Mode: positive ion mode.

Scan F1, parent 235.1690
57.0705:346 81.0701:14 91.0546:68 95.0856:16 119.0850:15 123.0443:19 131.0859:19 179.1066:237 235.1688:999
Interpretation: Composition C15H23O2+; not identified further. Estimated probability 1.00. Retention 0.0 min.
Fragment ions: 57.0705: C4H9+ | 81.0701: C6H9+ | 91.0546: C7H7+ | 95.0856: C7H11+ | 119.0850: C9H11+ | 123.0443: C7H7O2+ | 131.0859: C10H11+ | 179.1066: C11H15O2+ (loss of C4H8) | 235.1688: C15H23O2+ precursor

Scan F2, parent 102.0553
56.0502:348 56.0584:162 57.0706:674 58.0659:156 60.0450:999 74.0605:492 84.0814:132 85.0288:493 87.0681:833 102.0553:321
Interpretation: Composition C4H8NO2+; not identified further. Estimated probability 1.00. Retention 0.1 min.
Fragment ions: 56.0502: C3H6N+ (loss of CH2O2) | 58.0659: C3H8N+ (loss of CO2) | 60.0450: C2H6NO+ (loss of C2H2O) | 74.0605: C3H8NO+ (loss of CO) | 85.0288: C4H5O2+ (loss of NH3) | 102.0553: C4H8NO2+ precursor

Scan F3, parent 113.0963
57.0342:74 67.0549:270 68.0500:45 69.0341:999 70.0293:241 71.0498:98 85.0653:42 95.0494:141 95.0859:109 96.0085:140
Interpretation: Likely formula C7H12O ([M+H]+, ion C7H13O+). Estimated probability 0.98. Retention 0.2 min.
Fragment ions: 57.0342: C3H5O+ (loss of C4H8) | 67.0549: C5H7+ (loss of C2H6O) | 69.0341: C4H5O+ (loss of C3H8) | 71.0498: C4H7O+ (loss of C3H6) | 85.0653: C5H9O+ (loss of C2H4) | 95.0859: C7H11+ (loss of H2O)
Chance of each structure for C7H12O [M+H]+: 0.26 4-Heptenal, CCC=CCCC=O | 0.04 1,6-Heptadien-4-ol, C=CCC(O)CC=C | 0.70 none of these

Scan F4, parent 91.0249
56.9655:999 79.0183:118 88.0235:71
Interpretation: Not annotated. Retention 0.6 min.

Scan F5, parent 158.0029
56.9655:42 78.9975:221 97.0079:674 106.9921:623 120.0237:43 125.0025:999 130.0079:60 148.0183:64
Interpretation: Unknown. Retention 3.0 min.

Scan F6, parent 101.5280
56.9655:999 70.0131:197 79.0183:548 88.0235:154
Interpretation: Unassigned. Retention 3.8 min.

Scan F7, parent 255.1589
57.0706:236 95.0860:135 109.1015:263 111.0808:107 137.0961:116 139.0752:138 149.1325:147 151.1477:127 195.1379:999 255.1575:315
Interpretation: Composition C14H23O4+; not identified further. Estimated probability 0.99. Retention 5.0 min.
Fragment ions: 57.0706: C4H9+ | 95.0860: C7H11+ | 109.1015: C8H13+ | 111.0808: C7H11O+ | 137.0961: C9H13O+ | 139.0752: C8H11O2+ | 149.1325: C11H17+ | 151.1477: C11H19+ | 195.1379: C12H19O2+ (loss of C2H4O2) | 255.1575: C14H23O4+ precursor

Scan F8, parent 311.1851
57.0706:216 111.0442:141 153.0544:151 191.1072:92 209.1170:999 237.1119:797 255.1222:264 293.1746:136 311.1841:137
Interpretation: Composition C17H27O5+; not identified further. Estimated probability 0.99. Retention 5.4 min.
Fragment ions: 57.0706: C4H9+ | 111.0442: C6H7O2+ | 153.0544: C8H9O3+ | 191.1072: C12H15O2+ | 209.1170: C12H17O3+ | 237.1119: C13H17O4+ (loss of C4H10O) | 255.1222: C13H19O5+ (loss of C4H8) | 293.1746: C17H25O4+ (loss of H2O) | 311.1841: C17H27O5+ precursor

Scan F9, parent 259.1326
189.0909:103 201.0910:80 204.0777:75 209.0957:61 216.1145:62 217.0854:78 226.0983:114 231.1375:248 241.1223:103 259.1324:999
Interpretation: Composition C16H19O3+; not identified further. Estimated probability 1.00. Retention 6.1 min.
Fragment ions: 189.0909: C12H13O2+ (loss of C4H6O) | 201.0910: C13H13O2+ (loss of C3H6O) | 204.0777: C12H12O3+• | 209.0957: C15H13O+ (loss of CH6O2) | 216.1145: C14H16O2+• | 217.0854: C13H13O3+ (loss of C3H6) | 226.0983: C15H14O2+• | 231.1375: C15H19O2+ (loss of CO) | 241.1223: C16H17O2+ (loss of H2O) | 259.1324: C16H19O3+ precursor

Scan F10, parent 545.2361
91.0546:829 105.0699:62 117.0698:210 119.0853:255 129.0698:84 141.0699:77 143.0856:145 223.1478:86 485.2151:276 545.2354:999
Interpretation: Likely formula C27H38O10 ([M+Na]+, ion C27H38NaO10+). Estimated probability 0.92. Retention 6.2 min.
Fragment ions: 91.0546: C7H7+ | 105.0699: C8H9+ | 117.0698: C9H9+ | 119.0853: C9H11+ | 129.0698: C10H9+ | 141.0699: C11H9+ | 143.0856: C11H11+ | 223.1478: C17H19+ | 485.2151: C25H34NaO8+ (loss of C2H4O2) | 545.2354: C27H38NaO10+ precursor

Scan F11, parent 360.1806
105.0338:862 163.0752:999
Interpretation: Composition C20H26NO5+; not identified further. Estimated probability 0.96. Retention 6.7 min.
Fragment ions: 105.0338: C7H5O+ | 163.0752: C10H11O2+

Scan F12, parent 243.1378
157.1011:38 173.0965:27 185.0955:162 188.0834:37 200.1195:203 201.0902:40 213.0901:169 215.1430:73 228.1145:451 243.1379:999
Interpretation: Composition C16H19O2+; not identified further. Estimated probability 1.00. Retention 8.1 min.
Fragment ions: 157.1011: C12H13+ (loss of C4H6O2) | 173.0965: C12H13O+ (loss of C4H6O) | 185.0955: C13H13O+ (loss of C3H6O) | 200.1195: C14H16O+• | 215.1430: C15H19O+ (loss of CO) | 228.1145: C15H16O2+• | 243.1379: C16H19O2+ precursor

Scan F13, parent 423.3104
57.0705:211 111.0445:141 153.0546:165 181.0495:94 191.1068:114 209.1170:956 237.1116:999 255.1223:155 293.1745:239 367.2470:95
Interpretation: Likely formula C25H42O5 ([M+H]+, ion C25H43O5+). Estimated probability 0.86. Retention 8.4 min.
Fragment ions: 57.0705: C4H9+ | 111.0445: C6H7O2+ | 153.0546: C8H9O3+ | 181.0495: C9H9O4+ | 191.1068: C12H15O2+ | 209.1170: C12H17O3+ | 237.1116: C13H17O4+ | 255.1223: C13H19O5+ | 293.1745: C17H25O4+ | 367.2470: C21H35O5+ (loss of C4H8)

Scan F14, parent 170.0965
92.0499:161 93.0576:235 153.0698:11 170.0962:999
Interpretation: Level 2: Diphenylamine | C12H11N | [M+H]+ | c1cccc(Nc2ccccc2)c1. Retention 8.6 min.
Fragment ions: 92.0499: C6H6N+ (loss of C6H6) | 93.0576: C6H7N+• | 153.0698: C12H9+ (loss of NH3) | 170.0962: C12H12N+ precursor

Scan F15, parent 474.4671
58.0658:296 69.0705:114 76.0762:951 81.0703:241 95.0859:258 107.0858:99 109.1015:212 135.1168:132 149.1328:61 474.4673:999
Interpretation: Composition C32H60NO+; not identified further. Estimated probability 0.98. Retention 8.7 min.
Fragment ions: 58.0658: C3H8N+ | 69.0705: C5H9+ | 76.0762: C3H10NO+ | 81.0703: C6H9+ | 95.0859: C7H11+ | 107.0858: C8H11+ | 109.1015: C8H13+ | 135.1168: C10H15+ | 149.1328: C11H17+ | 474.4673: C32H60NO+ precursor

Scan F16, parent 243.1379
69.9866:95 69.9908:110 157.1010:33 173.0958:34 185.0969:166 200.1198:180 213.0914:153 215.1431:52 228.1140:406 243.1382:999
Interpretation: Composition C16H19O2+; not identified further. Estimated probability 1.00. Retention 8.9 min.
Fragment ions: 157.1010: C12H13+ (loss of C4H6O2) | 173.0958: C12H13O+ (loss of C4H6O) | 185.0969: C13H13O+ (loss of C3H6O) | 200.1198: C14H16O+• | 213.0914: C14H13O2+ (loss of C2H6) | 215.1431: C15H19O+ (loss of CO) | 228.1140: C15H16O2+• | 243.1382: C16H19O2+ precursor

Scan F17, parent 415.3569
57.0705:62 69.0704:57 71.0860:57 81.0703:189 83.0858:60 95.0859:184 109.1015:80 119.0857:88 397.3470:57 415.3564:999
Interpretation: Composition C28H47O2+; not identified further. Likely class: Steroids and steroid derivatives. Estimated probability 1.00. Retention 9.1 min.
Fragment ions: 57.0705: C4H9+ | 69.0704: C5H9+ | 71.0860: C5H11+ | 81.0703: C6H9+ | 83.0858: C6H11+ | 95.0859: C7H11+ | 109.1015: C8H13+ | 119.0857: C9H11+ | 397.3470: C28H45O+ (loss of H2O) | 415.3564: C28H47O2+ precursor

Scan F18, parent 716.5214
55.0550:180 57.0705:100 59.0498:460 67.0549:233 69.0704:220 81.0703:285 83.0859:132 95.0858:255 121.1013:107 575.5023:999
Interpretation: PE 34:2, C39H74NO8P, [M+H]+; phosphatidylethanolamine by its class-specific fragments. Retention 9.4 min.
Fragment ions: 55.0550: C4H7+ | 57.0705: C4H9+ | 59.0498: C3H7O+ | 67.0549: C5H7+ | 69.0704: C5H9+ | 81.0703: C6H9+ | 83.0859: C6H11+ | 95.0858: C7H11+ | 121.1013: C9H13+ | 575.5023: C37H67O4+

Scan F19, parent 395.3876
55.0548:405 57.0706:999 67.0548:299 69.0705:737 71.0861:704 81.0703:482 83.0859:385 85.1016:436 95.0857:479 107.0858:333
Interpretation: Composition C26H51O2+; not identified further. Estimated probability 0.98. Retention 9.5 min.
Fragment ions: 55.0548: C4H7+ | 57.0706: C4H9+ | 67.0548: C5H7+ | 69.0705: C5H9+ | 71.0861: C5H11+ | 81.0703: C6H9+ | 83.0859: C6H11+ | 85.1016: C6H13+ | 95.0857: C7H11+ | 107.0858: C8H11+

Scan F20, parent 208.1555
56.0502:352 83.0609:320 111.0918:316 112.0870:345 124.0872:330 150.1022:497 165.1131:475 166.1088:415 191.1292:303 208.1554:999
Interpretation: Composition C10H18N5+; not identified further. Estimated probability 0.93. Retention 9.9 min.
Fragment ions: 56.0502: C3H6N+ | 83.0609: C4H7N2+ | 111.0918: C6H11N2+ (loss of C4H7N3) | 112.0870: C5H10N3+ (loss of C5H8N2) | 124.0872: C6H10N3+ (loss of C4H8N2) | 150.1022: C8H12N3+ (loss of C2H6N2) | 165.1131: C8H13N4+ (loss of C2H5N) | 166.1088: C7H12N5+ (loss of C3H6) | 191.1292: C10H15N4+ (loss of NH3) | 208.1554: C10H18N5+ precursor

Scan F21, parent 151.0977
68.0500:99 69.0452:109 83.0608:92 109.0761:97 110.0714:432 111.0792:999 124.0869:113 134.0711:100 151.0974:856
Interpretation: Composition C7H11N4+; not identified further. Estimated probability 0.99. Retention 9.9 min.
Fragment ions: 68.0500: C4H6N+ (loss of C3H5N3) | 69.0452: C3H5N2+ (loss of C4H6N2) | 83.0608: C4H7N2+ (loss of C3H4N2) | 109.0761: C6H9N2+ (loss of CH2N2) | 110.0714: C5H8N3+ (loss of C2H3N) | 124.0869: C6H10N3+ (loss of HCN) | 134.0711: C7H8N3+ (loss of NH3) | 151.0974: C7H11N4+ precursor

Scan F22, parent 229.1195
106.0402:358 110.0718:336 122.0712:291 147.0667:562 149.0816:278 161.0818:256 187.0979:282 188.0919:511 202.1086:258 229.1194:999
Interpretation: Composition C11H13N6+; not identified further. This ion alone may not settle the call. Estimated probability 0.96. Retention 10.4 min.
Fragment ions: 106.0402: C5H4N3+ | 110.0718: C5H8N3+ | 122.0712: C6H8N3+ | 147.0667: C7H7N4+ (loss of C4H6N2) | 149.0816: C7H9N4+ (loss of C4H4N2) | 161.0818: C8H9N4+ (loss of C3H4N2) | 187.0979: C10H11N4+ (loss of CH2N2) | 202.1086: C10H12N5+ (loss of HCN) | 229.1194: C11H13N6+ precursor

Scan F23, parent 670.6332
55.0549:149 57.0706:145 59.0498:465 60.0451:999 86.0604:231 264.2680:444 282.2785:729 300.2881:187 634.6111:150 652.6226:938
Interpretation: Likely formula C41H83NO5 ([M+H]+, ion C41H84NO5+). Estimated probability 0.96. Retention 10.8 min.
Fragment ions: 55.0549: C4H7+ | 57.0706: C4H9+ | 59.0498: C3H7O+ | 60.0451: C2H6NO+ | 86.0604: C4H8NO+ | 264.2680: C18H34N+ | 282.2785: C18H36NO+ | 652.6226: C41H82NO4+ (loss of H2O)

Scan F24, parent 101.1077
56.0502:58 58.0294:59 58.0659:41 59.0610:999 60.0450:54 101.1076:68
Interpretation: Likely formula C5H12N2 ([M+H]+, ion C5H13N2+). Estimated probability 0.94. Retention 11.1 min.
Fragment ions: 56.0502: C3H6N+ (loss of C2H7N) | 58.0659: C3H8N+ (loss of C2H5N) | 59.0610: C2H7N2+ (loss of C3H6) | 101.1076: C5H13N2+ precursor

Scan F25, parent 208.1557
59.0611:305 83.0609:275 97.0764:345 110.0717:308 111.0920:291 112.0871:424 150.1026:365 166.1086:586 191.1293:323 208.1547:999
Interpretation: Composition C10H18N5+; not identified further. Estimated probability 0.93. Retention 11.7 min.
Fragment ions: 59.0611: C2H7N2+ | 83.0609: C4H7N2+ | 97.0764: C5H9N2+ | 110.0717: C5H8N3+ (loss of C5H10N2) | 111.0920: C6H11N2+ (loss of C4H7N3) | 112.0871: C5H10N3+ (loss of C5H8N2) | 150.1026: C8H12N3+ (loss of C2H6N2) | 166.1086: C7H12N5+ (loss of C3H6) | 191.1293: C10H15N4+ (loss of NH3) | 208.1547: C10H18N5+ precursor

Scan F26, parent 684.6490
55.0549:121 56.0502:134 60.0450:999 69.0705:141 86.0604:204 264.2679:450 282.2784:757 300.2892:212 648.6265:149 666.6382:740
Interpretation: Likely formula C42H85NO5 ([M+H]+, ion C42H86NO5+). Estimated probability 0.98. Retention 11.7 min.
Fragment ions: 55.0549: C4H7+ | 56.0502: C3H6N+ | 60.0450: C2H6NO+ | 69.0705: C5H9+ | 86.0604: C4H8NO+ | 264.2679: C18H34N+ | 282.2784: C18H36NO+ | 300.2892: C18H38NO2+ | 666.6382: C42H84NO4+ (loss of H2O)

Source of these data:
Mass spectrometer: Q Exactive Plus
Preparation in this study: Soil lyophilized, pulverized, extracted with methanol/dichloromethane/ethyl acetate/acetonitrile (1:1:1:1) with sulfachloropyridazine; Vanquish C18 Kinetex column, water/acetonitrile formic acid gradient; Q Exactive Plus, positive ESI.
Material: backyard soil
Method: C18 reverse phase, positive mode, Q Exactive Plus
Setting: city: Binger
State: OK
Extract: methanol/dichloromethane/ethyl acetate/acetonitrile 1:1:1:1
Title: Universtiy of Oklahoma USA soils 2019
